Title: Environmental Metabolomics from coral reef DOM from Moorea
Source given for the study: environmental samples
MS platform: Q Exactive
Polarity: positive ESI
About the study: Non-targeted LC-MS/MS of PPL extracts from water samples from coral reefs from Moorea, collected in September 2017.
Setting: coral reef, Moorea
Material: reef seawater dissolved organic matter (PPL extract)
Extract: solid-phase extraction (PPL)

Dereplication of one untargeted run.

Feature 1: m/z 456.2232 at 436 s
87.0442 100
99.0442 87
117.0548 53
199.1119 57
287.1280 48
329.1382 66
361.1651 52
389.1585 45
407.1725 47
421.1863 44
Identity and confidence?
Likely formula C22H30O9 ([M+NH4]+, ion C22H34NO9+).
Peak formulas, by exact mass: 87.0442 C4H7O2+; 99.0442 C5H7O2+; 117.0548 C5H9O3+; 199.1119 C14H15O+; 329.1382 C19H21O5+; 361.1651 C20H25O6+ (loss of C2H9NO3); 421.1863 C22H29O8+ (loss of H2O + NH3)

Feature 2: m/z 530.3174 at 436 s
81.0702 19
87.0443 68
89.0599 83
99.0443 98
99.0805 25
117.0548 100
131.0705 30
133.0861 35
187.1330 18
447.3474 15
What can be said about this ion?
Likely formula C23H44O12 ([M+NH4]+, ion C23H48NO12+).
Peak formulas, by exact mass: 81.0702 C6H9+; 87.0443 C4H7O2+; 89.0599 C4H9O2+; 99.0443 C5H7O2+; 99.0805 C6H11O+; 117.0548 C5H9O3+; 131.0705 C6H11O3+; 187.1330 C10H19O3+

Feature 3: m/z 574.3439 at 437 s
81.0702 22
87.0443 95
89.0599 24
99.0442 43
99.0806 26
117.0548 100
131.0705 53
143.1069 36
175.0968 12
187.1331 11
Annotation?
Likely formula C25H48O13 ([M+NH4]+, ion C25H52NO13+).
Possible structures for C25H48O13 [M+NH4]+ (probability): C=COCCOCCOCCOCCOCCOCCOCCOCCOCCOCCOCCC(=O)O, p=14%; none of these, p=86%
Peak formulas, by exact mass: 81.0702 C6H9+; 87.0443 C4H7O2+; 89.0599 C4H9O2+; 99.0442 C5H7O2+; 99.0806 C6H11O+; 117.0548 C5H9O3+; 131.0705 C6H11O3+; 143.1069 C8H15O2+; 175.0968 C8H15O4+; 187.1331 C10H19O3+

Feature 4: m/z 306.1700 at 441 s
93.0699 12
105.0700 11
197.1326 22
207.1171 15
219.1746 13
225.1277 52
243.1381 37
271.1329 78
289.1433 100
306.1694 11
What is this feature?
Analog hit: 11a-Hydroxy-4,4,9-trimethyl-9-vinyl-1,2,3,4,9,10,11,11a-octahydrodibenzo[c,e]oxepine-5,7-dione | C=CC1(C)C=C2C(=O)OC(=O)C3=C(CCCC3(C)C)C2(O)CC1 | [M+NH4]+ | delta -28.0313 | -C2H4. Ion C17H24NO4+, neutral C17H20O4. The formula is firmer than the structure.
Peak formulas, by exact mass: 93.0699 C7H9+; 105.0700 C8H9+; 197.1326 C15H17+; 207.1171 C16H15+ (loss of CH9NO4); 225.1277 C16H17O+ (loss of CH7NO3); 243.1381 C16H19O2+ (loss of CH5NO2); 271.1329 C17H19O3+ (loss of H2O + NH3); 289.1433 C17H21O4+ (loss of NH3); 306.1694 C17H24NO4+ precursor

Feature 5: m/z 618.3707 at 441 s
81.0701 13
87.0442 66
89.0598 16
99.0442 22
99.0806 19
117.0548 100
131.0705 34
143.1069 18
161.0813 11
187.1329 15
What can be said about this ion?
Likely formula C27H52O14 ([M+NH4]+, ion C27H56NO14+).
Peak formulas, by exact mass: 81.0701 C6H9+; 87.0442 C4H7O2+; 89.0598 C4H9O2+; 99.0442 C5H7O2+; 99.0806 C6H11O+; 117.0548 C5H9O3+; 131.0705 C6H11O3+; 143.1069 C8H15O2+; 161.0813 C7H13O4+; 187.1329 C10H19O3+

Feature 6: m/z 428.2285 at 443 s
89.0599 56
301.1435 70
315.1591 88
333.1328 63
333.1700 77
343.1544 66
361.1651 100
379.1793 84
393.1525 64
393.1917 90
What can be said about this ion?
Likely formula C21H30O8 ([M+NH4]+, ion C21H34NO8+).
Peak formulas, by exact mass: 89.0599 C4H9O2+; 301.1435 C18H21O4+; 315.1591 C19H23O4+; 333.1328 C18H21O6+ (loss of C3H13NO2); 333.1700 C19H25O5+ (loss of C2H9NO3); 343.1544 C20H23O5+ (loss of CH11NO3); 361.1651 C20H25O6+ (loss of CH9NO2); 393.1917 C21H29O7+ (loss of H2O + NH3)

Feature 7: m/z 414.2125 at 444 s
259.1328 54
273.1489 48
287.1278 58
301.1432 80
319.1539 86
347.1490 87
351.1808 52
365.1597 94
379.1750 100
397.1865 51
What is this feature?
Likely formula C20H28O8 ([M+NH4]+, ion C20H32NO8+).
Peak formulas, by exact mass: 273.1489 C17H21O3+; 287.1278 C17H19O4+; 301.1432 C18H21O4+; 319.1539 C18H23O5+ (loss of C2H9NO3); 347.1490 C19H23O6+ (loss of CH9NO2); 351.1808 C19H27O6+ (loss of CH5NO2); 365.1597 C19H25O7+ (loss of CH7NO); 379.1750 C20H27O7+ (loss of H2O + NH3); 397.1865 C20H29O8+ (loss of NH3)

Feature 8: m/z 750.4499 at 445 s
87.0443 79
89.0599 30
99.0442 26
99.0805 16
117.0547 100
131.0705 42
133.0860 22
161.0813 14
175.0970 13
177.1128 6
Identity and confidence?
Likely formula C33H64O17 ([M+NH4]+, ion C33H68NO17+).
Possible structures for C33H64O17 [M+NH4]+ (probability): COC(=O)COCCOCCOCCOCCOCCOCCOCCOCCOCCOCCOCCOCCOCC(=O)OC(C)(C)C, p=4%; CC(C)(C)OC(=O)COCCOCCOCCOCCOCCOCCOCCOCCOCCOCCOCCOCCOCCC(=O)O, p=4%; CCOC(=O)CCOCCOCCOCCOCCOCCOCCOCCOCCOCCOCCOCCOCCOCCC(=O)OC, p=4%; none of these, p=88%
Peak formulas, by exact mass: 87.0443 C4H7O2+; 89.0599 C4H9O2+; 99.0442 C5H7O2+; 99.0805 C6H11O+; 117.0547 C5H9O3+; 131.0705 C6H11O3+; 161.0813 C7H13O4+; 175.0970 C8H15O4+; 177.1128 C8H17O4+

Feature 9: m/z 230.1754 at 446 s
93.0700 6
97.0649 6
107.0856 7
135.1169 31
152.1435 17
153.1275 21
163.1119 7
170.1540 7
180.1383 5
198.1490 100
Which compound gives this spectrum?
Likely formula C12H23NO3 ([M+H]+, ion C12H24NO3+).
Peak formulas, by exact mass: 93.0700 C7H9+; 97.0649 C6H9O+; 107.0856 C8H11+; 135.1169 C10H15+ (loss of C2H9NO3); 152.1435 C10H18N+ (loss of C2H6O3); 153.1275 C10H17O+ (loss of C2H7NO2); 163.1119 C11H15O+ (loss of CH9NO2); 170.1540 C10H20NO+ (loss of C2H4O2); 180.1383 C11H18NO+ (loss of CH6O2); 198.1490 C11H20NO2+ (loss of CH4O)

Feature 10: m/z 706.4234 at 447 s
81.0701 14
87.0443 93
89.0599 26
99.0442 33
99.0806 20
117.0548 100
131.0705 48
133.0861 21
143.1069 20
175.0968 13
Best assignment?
Likely formula C31H60O16 ([M+NH4]+, ion C31H64NO16+).
Possible structures for C31H60O16 [M+NH4]+ (probability): CCOC(=O)CCOCCOCCOCCOCCOCCOCCOCCOCCOCCOCCOCCOCCC(=O)OC, p=12%; C=COCCOCCOCCOCCOCCOCCOCCOCCOCCOCCOCCOCCOCCOCCC(=O)O (in silico), p=5%; none of these, p=83%
Peak formulas, by exact mass: 81.0701 C6H9+; 87.0443 C4H7O2+; 89.0599 C4H9O2+; 99.0442 C5H7O2+; 99.0806 C6H11O+; 117.0548 C5H9O3+; 131.0705 C6H11O3+; 143.1069 C8H15O2+; 175.0968 C8H15O4+

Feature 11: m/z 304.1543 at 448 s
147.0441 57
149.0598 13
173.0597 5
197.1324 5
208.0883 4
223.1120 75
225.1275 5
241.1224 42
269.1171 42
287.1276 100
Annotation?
Likely formula C17H18O4 ([M+NH4]+, ion C17H22NO4+).
Peak formulas, by exact mass: 147.0441 C9H7O2+; 149.0598 C9H9O2+; 173.0597 C11H9O2+; 197.1324 C15H17+; 223.1120 C16H15O+ (loss of CH7NO3); 225.1275 C16H17O+ (loss of CH5NO3); 241.1224 C16H17O2+ (loss of CH5NO2); 269.1171 C17H17O3+ (loss of H2O + NH3); 287.1276 C17H19O4+ (loss of NH3)

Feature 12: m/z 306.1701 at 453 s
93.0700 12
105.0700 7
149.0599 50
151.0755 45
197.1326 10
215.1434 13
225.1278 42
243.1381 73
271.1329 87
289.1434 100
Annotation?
Likely formula C17H20O4 ([M+NH4]+, ion C17H24NO4+).
Peak formulas, by exact mass: 93.0700 C7H9+; 105.0700 C8H9+; 149.0599 C9H9O2+; 151.0755 C9H11O2+; 197.1326 C15H17+; 215.1434 C15H19O+ (loss of C2H5NO3); 225.1278 C16H17O+ (loss of CH7NO3); 243.1381 C16H19O2+ (loss of CH5NO2); 271.1329 C17H19O3+ (loss of H2O + NH3); 289.1434 C17H21O4+ (loss of NH3)

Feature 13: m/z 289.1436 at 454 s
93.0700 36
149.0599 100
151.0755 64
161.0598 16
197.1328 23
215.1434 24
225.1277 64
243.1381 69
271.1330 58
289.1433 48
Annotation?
Composition C17H21O4+; not identified further.
Peak formulas, by exact mass: 93.0700 C7H9+; 149.0599 C9H9O2+; 151.0755 C9H11O2+; 161.0598 C10H9O2+; 197.1328 C15H17+ (loss of C2H4O4); 215.1434 C15H19O+ (loss of C2H2O3); 225.1277 C16H17O+ (loss of CH2O2 + H2O); 243.1381 C16H19O2+ (loss of CH2O2); 271.1330 C17H19O3+ (loss of H2O); 289.1433 C17H21O4+ precursor

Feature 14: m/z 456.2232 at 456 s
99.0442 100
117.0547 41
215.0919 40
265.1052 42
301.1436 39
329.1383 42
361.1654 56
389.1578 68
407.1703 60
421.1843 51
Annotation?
Composition C22H34NO9+; not identified further.
Peak formulas, by exact mass: 99.0442 C5H7O2+; 117.0547 C5H9O3+; 215.0919 C10H15O5+; 329.1383 C19H21O5+; 361.1654 C20H25O6+ (loss of C2H9NO3); 407.1703 C21H27O8+ (loss of CH7NO)

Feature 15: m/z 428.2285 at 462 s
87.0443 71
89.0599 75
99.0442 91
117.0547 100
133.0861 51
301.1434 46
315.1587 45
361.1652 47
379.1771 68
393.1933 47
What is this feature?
Likely formula C21H30O8 ([M+NH4]+, ion C21H34NO8+).
Peak formulas, by exact mass: 87.0443 C4H7O2+; 89.0599 C4H9O2+; 99.0442 C5H7O2+; 117.0547 C5H9O3+; 301.1434 C18H21O4+; 315.1587 C19H23O4+; 361.1652 C20H25O6+ (loss of CH9NO2)

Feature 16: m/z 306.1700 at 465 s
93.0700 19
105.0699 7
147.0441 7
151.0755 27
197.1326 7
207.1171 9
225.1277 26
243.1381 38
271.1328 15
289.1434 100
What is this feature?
Likely formula C17H20O4 ([M+NH4]+, ion C17H24NO4+).
Peak formulas, by exact mass: 93.0700 C7H9+; 105.0699 C8H9+; 147.0441 C9H7O2+; 151.0755 C9H11O2+; 197.1326 C15H17+; 207.1171 C16H15+ (loss of CH9NO4); 225.1277 C16H17O+ (loss of CH7NO3); 243.1381 C16H19O2+ (loss of CH5NO2); 271.1328 C17H19O3+ (loss of H2O + NH3); 289.1434 C17H21O4+ (loss of NH3)

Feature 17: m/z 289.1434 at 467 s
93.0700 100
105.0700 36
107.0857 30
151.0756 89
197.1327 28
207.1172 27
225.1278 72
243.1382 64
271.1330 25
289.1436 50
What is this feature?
Composition C17H21O4+; not identified further.
Peak formulas, by exact mass: 93.0700 C7H9+; 105.0700 C8H9+; 107.0857 C8H11+; 151.0756 C9H11O2+; 197.1327 C15H17+ (loss of C2H4O4); 207.1172 C16H15+ (loss of CH6O4); 225.1278 C16H17O+ (loss of CH2O2 + H2O); 243.1382 C16H19O2+ (loss of CH2O2); 271.1330 C17H19O3+ (loss of H2O); 289.1436 C17H21O4+ precursor

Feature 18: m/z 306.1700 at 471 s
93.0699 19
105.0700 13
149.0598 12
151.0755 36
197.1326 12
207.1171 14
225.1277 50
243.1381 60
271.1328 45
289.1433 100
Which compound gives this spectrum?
Likely formula C17H20O4 ([M+NH4]+, ion C17H24NO4+).
Peak formulas, by exact mass: 93.0699 C7H9+; 105.0700 C8H9+; 149.0598 C9H9O2+; 151.0755 C9H11O2+; 197.1326 C15H17+; 207.1171 C16H15+ (loss of CH9NO4); 225.1277 C16H17O+ (loss of CH7NO3); 243.1381 C16H19O2+ (loss of CH5NO2); 271.1328 C17H19O3+ (loss of H2O + NH3); 289.1433 C17H21O4+ (loss of NH3)

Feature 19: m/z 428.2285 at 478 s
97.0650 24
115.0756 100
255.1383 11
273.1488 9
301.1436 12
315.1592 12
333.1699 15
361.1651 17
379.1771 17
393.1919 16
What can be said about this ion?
Likely formula C21H30O8 ([M+NH4]+, ion C21H34NO8+).
Peak formulas, by exact mass: 97.0650 C6H9O+; 115.0756 C6H11O2+; 301.1436 C18H21O4+; 315.1592 C19H23O4+; 333.1699 C19H25O5+ (loss of C2H9NO3); 361.1651 C20H25O6+ (loss of CH9NO2); 393.1919 C21H29O7+ (loss of H2O + NH3)

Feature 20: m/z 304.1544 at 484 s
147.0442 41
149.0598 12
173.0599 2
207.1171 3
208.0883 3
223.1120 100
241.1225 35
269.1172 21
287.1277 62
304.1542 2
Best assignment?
Likely formula C17H18O4 ([M+NH4]+, ion C17H22NO4+).
Peak formulas, by exact mass: 147.0442 C9H7O2+; 149.0598 C9H9O2+; 223.1120 C16H15O+ (loss of CH7NO3); 241.1225 C16H17O2+ (loss of CH5NO2); 269.1172 C17H17O3+ (loss of H2O + NH3); 287.1277 C17H19O4+ (loss of NH3); 304.1542 C17H22NO4+ precursor

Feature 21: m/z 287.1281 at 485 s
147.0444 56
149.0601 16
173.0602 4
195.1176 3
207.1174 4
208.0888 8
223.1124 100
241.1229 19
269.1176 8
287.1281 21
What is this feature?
Composition C17H19O4+; not identified further.
Peak formulas, by exact mass: 147.0444 C9H7O2+; 149.0601 C9H9O2+; 223.1124 C16H15O+ (loss of CH2O2 + H2O); 241.1229 C16H17O2+ (loss of CH2O2); 269.1176 C17H17O3+ (loss of H2O); 287.1281 C17H19O4+ precursor

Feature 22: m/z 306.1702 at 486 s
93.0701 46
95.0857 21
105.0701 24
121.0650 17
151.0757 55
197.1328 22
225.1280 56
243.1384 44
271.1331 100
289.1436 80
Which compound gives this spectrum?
Likely formula C17H20O4 ([M+NH4]+, ion C17H24NO4+).
Peak formulas, by exact mass: 93.0701 C7H9+; 95.0857 C7H11+; 105.0701 C8H9+; 121.0650 C8H9O+; 151.0757 C9H11O2+; 197.1328 C15H17+; 225.1280 C16H17O+ (loss of CH7NO3); 243.1384 C16H19O2+ (loss of CH5NO2); 271.1331 C17H19O3+ (loss of H2O + NH3); 289.1436 C17H21O4+ (loss of NH3)

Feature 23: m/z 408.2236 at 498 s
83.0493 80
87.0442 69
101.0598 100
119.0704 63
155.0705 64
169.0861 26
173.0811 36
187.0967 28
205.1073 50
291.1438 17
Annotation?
Likely formula C18H30O9 ([M+NH4]+, ion C18H34NO9+).
Peak formulas, by exact mass: 83.0493 C5H7O+; 87.0442 C4H7O2+; 101.0598 C5H9O2+; 119.0704 C5H11O3+; 155.0705 C8H11O3+; 169.0861 C9H13O3+; 173.0811 C8H13O4+; 187.0967 C9H15O4+; 205.1073 C9H17O5+; 291.1438 C13H23O7+

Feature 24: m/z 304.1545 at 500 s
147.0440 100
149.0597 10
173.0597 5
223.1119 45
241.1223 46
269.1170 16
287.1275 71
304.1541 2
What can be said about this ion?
Composition C17H22NO4+; not identified further.
Peak formulas, by exact mass: 147.0440 C9H7O2+; 149.0597 C9H9O2+; 173.0597 C11H9O2+; 223.1119 C16H15O+ (loss of CH7NO3); 241.1223 C16H17O2+ (loss of CH5NO2); 269.1170 C17H17O3+ (loss of H2O + NH3); 287.1275 C17H19O4+ (loss of NH3); 304.1541 C17H22NO4+ precursor

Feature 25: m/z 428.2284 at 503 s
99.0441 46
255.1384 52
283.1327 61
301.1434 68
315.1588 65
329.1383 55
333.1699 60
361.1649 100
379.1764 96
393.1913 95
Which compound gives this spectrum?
Likely formula C21H30O8 ([M+NH4]+, ion C21H34NO8+).
Peak formulas, by exact mass: 99.0441 C5H7O2+; 283.1327 C18H19O3+; 301.1434 C18H21O4+; 315.1588 C19H23O4+; 329.1383 C19H21O5+ (loss of C2H13NO3); 333.1699 C19H25O5+ (loss of C2H9NO3); 361.1649 C20H25O6+ (loss of CH9NO2); 379.1764 C20H27O7+ (loss of CH7NO); 393.1913 C21H29O7+ (loss of H2O + NH3)

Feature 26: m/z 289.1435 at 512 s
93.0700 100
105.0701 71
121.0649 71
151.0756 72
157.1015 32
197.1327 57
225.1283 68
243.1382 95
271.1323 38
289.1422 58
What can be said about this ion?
Likely formula C17H20O4 ([M+H]+, ion C17H21O4+).
Peak formulas, by exact mass: 93.0700 C7H9+; 105.0701 C8H9+; 121.0649 C8H9O+; 151.0756 C9H11O2+; 157.1015 C12H13+; 197.1327 C15H17+ (loss of C2H4O4); 225.1283 C16H17O+ (loss of CH2O2 + H2O); 243.1382 C16H19O2+ (loss of CH2O2); 271.1323 C17H19O3+ (loss of H2O); 289.1422 C17H21O4+ precursor

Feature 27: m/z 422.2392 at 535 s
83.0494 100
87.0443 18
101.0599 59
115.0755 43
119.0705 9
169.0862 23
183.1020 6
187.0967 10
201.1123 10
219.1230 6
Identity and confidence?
Likely formula C19H32O9 ([M+NH4]+, ion C19H36NO9+).
Peak formulas, by exact mass: 83.0494 C5H7O+; 87.0443 C4H7O2+; 101.0599 C5H9O2+; 115.0755 C6H11O2+; 119.0705 C5H11O3+; 169.0862 C9H13O3+; 183.1020 C10H15O3+; 187.0967 C9H15O4+; 201.1123 C10H17O4+; 219.1230 C10H19O5+

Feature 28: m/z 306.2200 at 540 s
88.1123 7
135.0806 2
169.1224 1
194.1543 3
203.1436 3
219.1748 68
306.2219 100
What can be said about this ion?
No annotation.

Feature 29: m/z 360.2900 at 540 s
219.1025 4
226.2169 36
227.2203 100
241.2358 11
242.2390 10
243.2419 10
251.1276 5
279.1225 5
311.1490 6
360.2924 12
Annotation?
No annotation.

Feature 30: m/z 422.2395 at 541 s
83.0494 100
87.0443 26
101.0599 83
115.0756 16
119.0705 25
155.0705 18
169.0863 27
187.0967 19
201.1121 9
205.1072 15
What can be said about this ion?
Likely formula C19H32O9 ([M+NH4]+, ion C19H36NO9+).
Peak formulas, by exact mass: 83.0494 C5H7O+; 87.0443 C4H7O2+; 101.0599 C5H9O2+; 115.0756 C6H11O2+; 119.0705 C5H11O3+; 155.0705 C8H11O3+; 169.0863 C9H13O3+; 187.0967 C9H15O4+; 201.1121 C10H17O4+; 205.1072 C9H17O5+
